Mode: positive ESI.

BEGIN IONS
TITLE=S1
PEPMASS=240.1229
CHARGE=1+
240.1227 999 C12H18NO4+ (precursor)
194.1173 753 C11H16NO2+ (loss of CH2O2)
126.0545 57 C6H8NO2+
139.1229 52
222.1109 40
199.1690 37
62.9463 31
END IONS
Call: Ion C12H18NO4+, likely [M+H]+ of C12H17NO4; structure open. (p = 0.98). RT = 2.4 min

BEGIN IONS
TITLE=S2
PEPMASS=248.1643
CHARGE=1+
248.1643 999 C15H22NO2+ (precursor)
148.1118 485 C10H14N+
101.0600 73 C5H9O2+
120.0816 54 C8H10N+
226.2744 53
84.0806 52 C5H10N+
137.0786 47
176.0467 47
77.9873 43
END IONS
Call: Composition C15H22NO2+; not identified further. (p = 0.99). RT = 2.4 min

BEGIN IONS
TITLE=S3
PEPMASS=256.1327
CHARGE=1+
256.1331 999 C16H18NO2+ (precursor)
156.0807 645 C11H10N+
101.0597 240 C5H9O2+
55.0545 147 C4H7+
232.9276 67
140.0677 46
83.0495 45 C5H7O+
84.9597 38
84.0807 37 C5H10N+
193.1378 30
157.0632 29
END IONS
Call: Ion C16H18NO2+, likely [M]+ of C16H18NO2; structure open. Likely class: Pyridines and derivatives. (p = 0.95). RT = 2.5 min.
Possible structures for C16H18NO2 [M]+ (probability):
O=C(O)CCCC[n+]1ccc(-c2ccccc2)cc1 (in silico) (0.18)
O=C(O)CCCC[n+]1cccc(-c2ccccc2)c1 (in silico) (0.03)
not listed (0.79)

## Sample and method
Organism: Rattus
Instrument: Q Exactive
Preparation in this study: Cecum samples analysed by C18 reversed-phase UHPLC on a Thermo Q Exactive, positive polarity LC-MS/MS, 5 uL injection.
Material: cecum
Method: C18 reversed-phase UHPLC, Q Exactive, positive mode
Project: SEED - Rat Cecum
